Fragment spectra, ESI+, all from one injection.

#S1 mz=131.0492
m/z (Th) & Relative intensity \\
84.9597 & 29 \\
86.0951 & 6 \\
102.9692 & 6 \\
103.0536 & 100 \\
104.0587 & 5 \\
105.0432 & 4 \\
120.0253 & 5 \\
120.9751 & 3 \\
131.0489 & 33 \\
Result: The ion is C9H7O+. Confidence 1.00. Retention time: 1.2 min.
Chance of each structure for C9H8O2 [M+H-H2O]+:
0.30 Cinnamic acid, O=C(O)C=Cc1ccccc1
0.70 other

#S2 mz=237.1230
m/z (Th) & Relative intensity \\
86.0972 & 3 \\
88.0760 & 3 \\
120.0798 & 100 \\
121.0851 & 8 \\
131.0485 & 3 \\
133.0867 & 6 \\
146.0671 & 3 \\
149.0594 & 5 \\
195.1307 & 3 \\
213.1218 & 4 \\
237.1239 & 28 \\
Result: Ion C12H17N2O3+, likely [M+H]+ of C12H16N2O3; structure open. Class: Carboxylic acids and derivatives. Confidence 0.93. Retention time: 2.2 min.

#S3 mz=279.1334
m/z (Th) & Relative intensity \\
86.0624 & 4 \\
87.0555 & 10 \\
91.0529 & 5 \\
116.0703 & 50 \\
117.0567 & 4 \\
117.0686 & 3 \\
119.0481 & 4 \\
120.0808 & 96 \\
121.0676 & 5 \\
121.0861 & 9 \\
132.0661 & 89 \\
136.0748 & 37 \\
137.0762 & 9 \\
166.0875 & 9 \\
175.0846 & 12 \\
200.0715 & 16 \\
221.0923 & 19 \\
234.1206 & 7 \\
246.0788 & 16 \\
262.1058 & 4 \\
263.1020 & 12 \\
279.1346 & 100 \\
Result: Ion C14H19N2O4+, likely [M+H]+ of C14H18N2O4; structure open. Confidence 0.93. Retention time: 2.3 min.
Chance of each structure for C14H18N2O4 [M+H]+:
0.13 tyrosyl-proline, NC(Cc1ccc(O)cc1)C(=O)N1CCCC1C(=O)O
0.11 NC(Cc1ccccc1)C(=O)N1CC(O)CC1C(=O)O
0.76 other

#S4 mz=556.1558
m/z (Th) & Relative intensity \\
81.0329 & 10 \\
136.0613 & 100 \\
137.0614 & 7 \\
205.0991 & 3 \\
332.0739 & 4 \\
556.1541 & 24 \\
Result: Ion C20H27N7O10P+, likely [M+H]+ of C20H26N7O10P; structure open. Confidence 0.91. Retention time: 2.3 min.
Chance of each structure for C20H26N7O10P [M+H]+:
0.30 Cc1cn(C2CC(OP(=O)(O)OCC3OC(n4cnc5c(N)ncnc54)CC3O)C(CO)O2)c(=O)[nH]c1=O
0.09 Cc1cn(C2CC(O)C(COP(=O)(O)OC3CC(n4cnc5c(N)ncnc54)OC3CO)O2)c(=O)[nH]c1=O
0.61 other

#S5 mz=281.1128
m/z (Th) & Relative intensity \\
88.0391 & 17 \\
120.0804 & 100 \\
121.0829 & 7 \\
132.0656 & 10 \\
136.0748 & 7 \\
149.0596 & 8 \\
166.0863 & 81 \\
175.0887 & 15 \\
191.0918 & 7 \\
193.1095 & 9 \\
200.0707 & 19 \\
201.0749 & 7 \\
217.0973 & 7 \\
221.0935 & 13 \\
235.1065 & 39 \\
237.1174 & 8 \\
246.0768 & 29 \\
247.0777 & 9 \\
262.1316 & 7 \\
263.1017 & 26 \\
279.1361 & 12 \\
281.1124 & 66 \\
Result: Level 3: C13H16N2O5 | [M+H]+ | Asp-Phe or isomer | NC(CC(=O)O)C(=O)NC(Cc1ccccc1)C(=O)O. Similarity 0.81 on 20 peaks. Retention time: 2.4 min.

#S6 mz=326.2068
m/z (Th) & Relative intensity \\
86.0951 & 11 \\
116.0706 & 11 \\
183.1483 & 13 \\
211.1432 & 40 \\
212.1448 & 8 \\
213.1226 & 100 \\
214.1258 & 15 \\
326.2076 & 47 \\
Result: Ion C16H28N3O4+, likely [M+H]+ of C16H27N3O4; structure open. Confidence 0.97. Retention time: 2.4 min.
Chance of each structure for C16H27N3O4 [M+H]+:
0.47 Ile-Pro-Pro, CCC(C)C(N)C(=O)N1CCCC1C(=O)N1CCCC1C(=O)O
0.32 Leu-Pro-Pro, CC(C)CC(N)C(=O)N1CCCC1C(=O)N1CCCC1C(=O)O
0.21 other

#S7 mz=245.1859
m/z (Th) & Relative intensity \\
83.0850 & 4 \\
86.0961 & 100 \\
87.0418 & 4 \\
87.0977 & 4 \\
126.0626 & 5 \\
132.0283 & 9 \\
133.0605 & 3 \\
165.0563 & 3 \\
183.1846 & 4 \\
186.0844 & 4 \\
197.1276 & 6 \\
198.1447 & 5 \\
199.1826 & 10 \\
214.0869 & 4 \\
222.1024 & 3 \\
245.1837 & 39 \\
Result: Ion C12H25N2O3+, likely [M+H]+ of C12H24N2O3; structure open. Class: Carboxylic acids and derivatives. Confidence 0.96. Retention time: 2.6 min.
Chance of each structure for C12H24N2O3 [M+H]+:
0.11 Leucylleucine, CC(C)CC(N)C(=O)NC(CC(C)C)C(=O)O
0.07 H-Leu-Ile-OH, CCC(C)C(NC(=O)C(N)CC(C)C)C(=O)O
0.04 H-Ile-Leu-OH, CCC(C)C(N)C(=O)NC(CC(C)C)C(=O)O
0.78 other

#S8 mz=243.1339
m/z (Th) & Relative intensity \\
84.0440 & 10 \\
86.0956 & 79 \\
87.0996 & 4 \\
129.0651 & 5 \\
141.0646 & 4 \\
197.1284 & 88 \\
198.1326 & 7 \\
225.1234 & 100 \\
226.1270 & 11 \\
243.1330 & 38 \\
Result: Ion C11H19N2O4+, likely [M+H]+ of C11H18N2O4; structure open. Confidence 0.81. Retention time: 2.6 min.
Chance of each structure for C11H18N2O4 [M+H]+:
0.07 3-(5-butan-2-yl-3,6-dioxopiperazin-2-yl)propanoic acid, CCC(C)C1NC(=O)C(CCC(=O)O)NC1=O
0.06 PyroglutamylIsoleucine, CCC(C)C(NC(=O)C1CCC(=O)N1)C(=O)O
0.05 Pyroglutamylleucine, CC(C)CC(NC(=O)C1CCC(=O)N1)C(=O)O
0.82 other

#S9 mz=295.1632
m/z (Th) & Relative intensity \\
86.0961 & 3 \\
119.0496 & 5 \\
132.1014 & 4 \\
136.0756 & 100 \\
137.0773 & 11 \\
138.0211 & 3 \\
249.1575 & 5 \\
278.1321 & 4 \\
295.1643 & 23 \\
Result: The ion is C15H23N2O4+. Confidence 1.00. Retention time: 2.7 min.

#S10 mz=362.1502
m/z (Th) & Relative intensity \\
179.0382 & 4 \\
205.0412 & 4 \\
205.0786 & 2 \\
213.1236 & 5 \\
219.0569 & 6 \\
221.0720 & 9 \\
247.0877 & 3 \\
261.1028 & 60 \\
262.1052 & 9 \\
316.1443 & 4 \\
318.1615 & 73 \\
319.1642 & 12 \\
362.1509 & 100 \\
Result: Tentative: Levofloxacin (C18H20FN3O4, [M+H]+), c12cc(F)c(N3CCN(C)CC3)c3c1n(cc(C(=O)O)c2=O)C(C)CO3, or a close isomer. Retention time: 2.9 min.

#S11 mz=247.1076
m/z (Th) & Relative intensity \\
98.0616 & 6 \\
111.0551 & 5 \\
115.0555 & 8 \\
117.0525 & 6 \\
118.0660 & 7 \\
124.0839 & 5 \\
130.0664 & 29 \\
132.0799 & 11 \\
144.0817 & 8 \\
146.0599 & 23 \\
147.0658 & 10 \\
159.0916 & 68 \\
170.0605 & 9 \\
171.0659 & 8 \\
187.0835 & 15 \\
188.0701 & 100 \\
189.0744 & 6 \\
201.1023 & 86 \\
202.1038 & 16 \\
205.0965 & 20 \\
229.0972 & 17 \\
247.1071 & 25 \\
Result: C13H14N2O3, [M+H]+: N-Acetyltryptophan or an isomer (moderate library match). CC(O)=NC(Cc1c[nH]c2ccccc12)C(=O)O. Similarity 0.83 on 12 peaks. Retention time: 3.1 min.

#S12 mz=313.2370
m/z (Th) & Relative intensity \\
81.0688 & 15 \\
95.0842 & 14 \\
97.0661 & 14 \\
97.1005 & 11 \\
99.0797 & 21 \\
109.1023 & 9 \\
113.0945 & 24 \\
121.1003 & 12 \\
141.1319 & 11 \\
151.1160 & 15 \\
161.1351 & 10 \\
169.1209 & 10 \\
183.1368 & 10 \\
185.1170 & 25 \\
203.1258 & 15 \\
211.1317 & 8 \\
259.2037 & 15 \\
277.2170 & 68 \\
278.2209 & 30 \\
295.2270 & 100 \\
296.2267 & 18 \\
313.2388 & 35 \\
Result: The ion is C18H33O4+. Confidence 1.00. Retention time: 5.6 min.

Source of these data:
Sample origin: Homo sapiens
MS platform: maXis impact HD
Preparation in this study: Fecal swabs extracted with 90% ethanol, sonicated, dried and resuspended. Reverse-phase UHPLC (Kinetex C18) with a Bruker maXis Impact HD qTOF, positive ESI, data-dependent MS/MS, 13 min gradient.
Extract: 90% ethanol-water
Method: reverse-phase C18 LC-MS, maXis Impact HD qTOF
Material: stool (fecal swab)
Dataset: American Gut Phase 1 - Metabolomics
MassIVE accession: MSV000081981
